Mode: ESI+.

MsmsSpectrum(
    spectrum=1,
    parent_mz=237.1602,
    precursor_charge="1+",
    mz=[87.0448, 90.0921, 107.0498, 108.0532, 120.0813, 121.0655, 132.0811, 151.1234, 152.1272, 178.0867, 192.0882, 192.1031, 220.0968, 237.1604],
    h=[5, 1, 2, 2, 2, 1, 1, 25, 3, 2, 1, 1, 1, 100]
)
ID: The ion is C13H21N2O2+. Elutes at 5.6 min.
Peaks:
  237.1604: precursor
  178.0867: C10H12NO2+
  151.1234: C9H15N2+
  121.0655: C8H9O+
  120.0813: C8H10N+
  107.0498: C7H7O+
  87.0448: C4H7O2+

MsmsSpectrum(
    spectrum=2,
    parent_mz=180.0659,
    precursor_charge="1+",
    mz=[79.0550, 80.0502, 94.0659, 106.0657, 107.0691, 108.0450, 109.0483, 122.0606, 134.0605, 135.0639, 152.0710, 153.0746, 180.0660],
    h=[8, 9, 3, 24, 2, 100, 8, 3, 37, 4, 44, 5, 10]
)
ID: The ion is C9H10NO3+. Elutes at 5.7 min.
Chance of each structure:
  17% 2-[2-formyl-5-(hydroxymethyl)pyrrol-1-yl]propanoic acid, CC(C(=O)O)n1c(C=O)ccc1CO as [M+H-H2O]+ (in silico)
  4% CC1C(=O)OCc2ccc(C=O)n21 as [M+H]+
  79% none of these
Peaks:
  180.0660: precursor
  152.0710: C8H10NO2+
  134.0605: C8H8NO+
  108.0450: C6H6NO+
  106.0657: C7H8N+
  80.0502: C5H6N+
  79.0550: C6H7+

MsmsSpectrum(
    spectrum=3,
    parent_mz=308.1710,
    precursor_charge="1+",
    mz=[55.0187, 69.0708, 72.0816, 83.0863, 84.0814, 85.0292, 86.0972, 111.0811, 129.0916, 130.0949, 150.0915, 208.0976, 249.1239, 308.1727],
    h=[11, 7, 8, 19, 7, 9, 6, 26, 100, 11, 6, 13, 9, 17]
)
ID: Likely formula C13H22O7 ([M+NH4]+, ion C13H26NO7+). Elutes at 5.6 min.
Peaks:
  308.1727: precursor
  208.0976: C11H14NO3+
  150.0915: C9H12NO+
  129.0916: C7H13O2+
  111.0811: C7H11O+
  85.0292: C4H5O2+
  83.0863: C6H11+
  69.0708: C5H9+
  55.0187: C3H3O+

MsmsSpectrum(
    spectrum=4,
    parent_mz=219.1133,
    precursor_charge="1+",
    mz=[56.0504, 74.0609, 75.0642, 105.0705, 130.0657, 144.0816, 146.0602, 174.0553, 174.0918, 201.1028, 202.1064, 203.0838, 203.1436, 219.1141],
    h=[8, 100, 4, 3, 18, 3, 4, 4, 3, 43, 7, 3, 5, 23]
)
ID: Likely formula C12H14N2O2 ([M+H]+, ion C12H15N2O2+). Elutes at 5.6 min.
Chance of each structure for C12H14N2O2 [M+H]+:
  37% 2-(2-hydroxyethylamino)-1-(1H-indol-3-yl)ethanone, O=C(CNCCO)c1c[nH]c2ccccc12
  63% none of these
Peaks:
  219.1141: precursor
  201.1028: C12H13N2O+
  130.0657: C9H8N+
  74.0609: C3H8NO+
  56.0504: C3H6N+

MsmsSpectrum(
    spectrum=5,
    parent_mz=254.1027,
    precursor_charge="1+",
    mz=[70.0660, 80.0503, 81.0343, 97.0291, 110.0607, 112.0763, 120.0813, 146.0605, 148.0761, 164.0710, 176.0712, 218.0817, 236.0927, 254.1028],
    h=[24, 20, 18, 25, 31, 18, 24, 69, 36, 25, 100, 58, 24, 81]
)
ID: The ion is C12H16NO5+. Elutes at 5.4 min.
Peaks:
  254.1028: precursor
  236.0927: C12H14NO4+
  218.0817: C12H12NO3+
  176.0712: C10H10NO2+
  164.0710: C9H10NO2+
  148.0761: C9H10NO+
  146.0605: C9H8NO+
  120.0813: C8H10N+
  112.0763: C6H10NO+
  110.0607: C6H8NO+
  97.0291: C5H5O2+
  81.0343: C5H5O+
  80.0503: C5H6N+
  70.0660: C4H8N+

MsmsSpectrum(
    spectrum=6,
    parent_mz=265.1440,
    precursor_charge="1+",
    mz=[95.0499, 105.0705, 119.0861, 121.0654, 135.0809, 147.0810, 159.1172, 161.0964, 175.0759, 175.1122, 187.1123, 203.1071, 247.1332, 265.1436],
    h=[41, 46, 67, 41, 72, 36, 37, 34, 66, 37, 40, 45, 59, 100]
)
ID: The ion is C15H21O4+. Elutes at 5.4 min.
Peaks:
  265.1436: precursor
  247.1332: C15H19O3+
  203.1071: C13H15O2+
  187.1123: C13H15O+
  175.1122: C12H15O+
  175.0759: C11H11O2+
  161.0964: C11H13O+
  159.1172: C12H15+
  147.0810: C10H11O+
  135.0809: C9H11O+
  121.0654: C8H9O+
  119.0861: C9H11+
  105.0705: C8H9+
  95.0499: C6H7O+

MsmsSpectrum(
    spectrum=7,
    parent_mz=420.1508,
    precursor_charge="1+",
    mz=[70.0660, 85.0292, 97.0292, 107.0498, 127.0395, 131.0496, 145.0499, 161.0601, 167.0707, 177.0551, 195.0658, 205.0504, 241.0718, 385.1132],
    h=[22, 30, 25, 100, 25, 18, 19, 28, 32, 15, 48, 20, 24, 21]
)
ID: The ion is C17H26NO11+. Elutes at 5.7 min.
Peaks:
  241.0718: C11H13O6+
  205.0504: C11H9O4+
  195.0658: C10H11O4+
  177.0551: C10H9O3+
  167.0707: C9H11O3+
  161.0601: C10H9O2+
  145.0499: C6H9O4+
  131.0496: C9H7O+
  127.0395: C6H7O3+
  107.0498: C7H7O+
  97.0292: C5H5O2+
  85.0292: C4H5O2+

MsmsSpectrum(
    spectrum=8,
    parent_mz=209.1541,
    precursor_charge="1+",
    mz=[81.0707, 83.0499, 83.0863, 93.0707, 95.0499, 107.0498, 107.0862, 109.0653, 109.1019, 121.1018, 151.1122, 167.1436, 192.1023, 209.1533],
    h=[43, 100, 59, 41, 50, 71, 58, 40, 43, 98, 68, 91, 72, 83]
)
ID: The ion is C13H21O2+. Elutes at 5.4 min.
Peaks:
  209.1533: precursor
  167.1436: C11H19O+
  151.1122: C10H15O+
  121.1018: C9H13+
  109.1019: C8H13+
  109.0653: C7H9O+
  107.0862: C8H11+
  107.0498: C7H7O+
  95.0499: C6H7O+
  93.0707: C7H9+
  83.0863: C6H11+
  83.0499: C5H7O+
  81.0707: C6H9+

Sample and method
Source: Cyrtopodium glutiniferum
Acquired on: Q Exactive Plus
Study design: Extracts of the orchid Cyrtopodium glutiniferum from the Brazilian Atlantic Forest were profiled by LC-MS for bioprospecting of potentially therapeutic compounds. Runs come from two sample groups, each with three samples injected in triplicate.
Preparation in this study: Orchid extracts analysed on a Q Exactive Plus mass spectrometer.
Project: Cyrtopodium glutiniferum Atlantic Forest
